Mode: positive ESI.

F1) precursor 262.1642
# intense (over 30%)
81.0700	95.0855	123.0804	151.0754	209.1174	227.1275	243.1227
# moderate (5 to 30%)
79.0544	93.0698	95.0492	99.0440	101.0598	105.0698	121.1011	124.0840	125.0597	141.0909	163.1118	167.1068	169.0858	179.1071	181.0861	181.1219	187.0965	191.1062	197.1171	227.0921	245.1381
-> Ion C12H24NO5+, likely [M+NH4]+ of C12H20O5; structure open. Estimated probability 0.98. Retention time: 1.7 min.
Assigned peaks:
  79.0544: C6H7+
  81.0700: C6H9+
  93.0698: C7H9+
  95.0492: C6H7O+
  95.0855: C7H11+
  99.0440: C5H7O2+
  101.0598: C5H9O2+
  105.0698: C8H9+
  125.0597: C7H9O2+
  141.0909: C8H13O2+
  151.0754: C9H11O2+
  163.1118: C11H15O+
  167.1068: C10H15O2+
  169.0858: C9H13O3+
  179.1071: C11H15O2+
  181.0861: C10H13O3+
  181.1219: C11H17O2+
  187.0965: C9H15O4+
  191.1062: C12H15O2+
  197.1171: C11H17O3+
  209.1174: C12H17O3+
  227.1275: C12H19O4+
  245.1381: C12H21O5+

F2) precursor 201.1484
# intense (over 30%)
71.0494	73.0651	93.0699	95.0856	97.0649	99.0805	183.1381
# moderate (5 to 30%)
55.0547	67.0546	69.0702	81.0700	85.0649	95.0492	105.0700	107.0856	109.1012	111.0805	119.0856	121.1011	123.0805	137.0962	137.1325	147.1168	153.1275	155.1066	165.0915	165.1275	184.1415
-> Ion C11H21O3+, likely [M+H]+ of C11H20O3; structure open. Estimated probability 0.87. Retention time: 1.7 min.
Assigned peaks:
  55.0547: C4H7+
  67.0546: C5H7+
  69.0702: C5H9+
  71.0494: C4H7O+
  73.0651: C4H9O+
  81.0700: C6H9+
  85.0649: C5H9O+
  93.0699: C7H9+
  95.0492: C6H7O+
  95.0856: C7H11+
  97.0649: C6H9O+
  99.0805: C6H11O+
  105.0700: C8H9+
  107.0856: C8H11+
  109.1012: C8H13+
  111.0805: C7H11O+
  119.0856: C9H11+
  137.0962: C9H13O+
  137.1325: C10H17+
  147.1168: C11H15+
  153.1275: C10H17O+
  155.1066: C9H15O2+
  165.1275: C11H17O+
  183.1381: C11H19O2+

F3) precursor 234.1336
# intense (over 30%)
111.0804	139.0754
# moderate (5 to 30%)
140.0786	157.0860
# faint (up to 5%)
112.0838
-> Ion C10H20NO5+, likely [M+NH4]+ of C10H16O5; structure open. Estimated probability 0.98. Retention time: 1.7 min.
Assigned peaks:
  111.0804: C7H11O+
  139.0754: C8H11O2+
  157.0860: C8H13O3+

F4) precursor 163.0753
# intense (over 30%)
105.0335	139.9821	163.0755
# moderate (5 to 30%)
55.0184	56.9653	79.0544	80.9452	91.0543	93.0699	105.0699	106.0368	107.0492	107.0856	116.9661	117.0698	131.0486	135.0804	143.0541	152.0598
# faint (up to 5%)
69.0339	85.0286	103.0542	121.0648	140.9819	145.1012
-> Composition C10H11O2+; not identified further. Estimated probability 1.00. Retention time: 1.7 min.
Possible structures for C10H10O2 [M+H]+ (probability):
  Benzoylacetone, CC(=O)CC(=O)c1ccccc1: 6%
  Allyl benzoate, C=CCOC(=O)c1ccccc1: 6%
  something else: 88%
Assigned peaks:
  55.0184: C3H3O+
  69.0339: C4H5O+
  79.0544: C6H7+
  85.0286: C4H5O2+
  91.0543: C7H7+
  93.0699: C7H9+
  103.0542: C8H7+
  105.0335: C7H5O+
  105.0699: C8H9+
  107.0492: C7H7O+
  107.0856: C8H11+
  117.0698: C9H9+
  121.0648: C8H9O+
  131.0486: C9H7O+
  135.0804: C9H11O+
  163.0755: precursor

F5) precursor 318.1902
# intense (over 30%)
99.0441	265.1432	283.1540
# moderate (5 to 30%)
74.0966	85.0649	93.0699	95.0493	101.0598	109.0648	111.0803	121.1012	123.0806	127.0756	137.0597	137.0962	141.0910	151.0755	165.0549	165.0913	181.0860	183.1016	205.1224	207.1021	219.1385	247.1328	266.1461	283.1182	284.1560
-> Ion C15H28NO6+, likely [M+NH4]+ of C15H24O6; structure open. Estimated probability 0.96. Retention time: 1.7 min.
Assigned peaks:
  85.0649: C5H9O+
  93.0699: C7H9+
  95.0493: C6H7O+
  99.0441: C5H7O2+
  101.0598: C5H9O2+
  109.0648: C7H9O+
  111.0803: C7H11O+
  127.0756: C7H11O2+
  137.0597: C8H9O2+
  137.0962: C9H13O+
  141.0910: C8H13O2+
  151.0755: C9H11O2+
  165.0549: C9H9O3+
  165.0913: C10H13O2+
  183.1016: C10H15O3+
  205.1224: C13H17O2+
  207.1021: C12H15O3+
  219.1385: C14H19O2+
  247.1328: C15H19O3+
  265.1432: C15H21O4+
  283.1540: C15H23O5+

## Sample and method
Organism: Homo sapiens
Acquired on: Q Exactive
Method: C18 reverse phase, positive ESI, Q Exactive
Material: oral cavity swab
Extract: ethanol-water (9:1)
Time: day 7
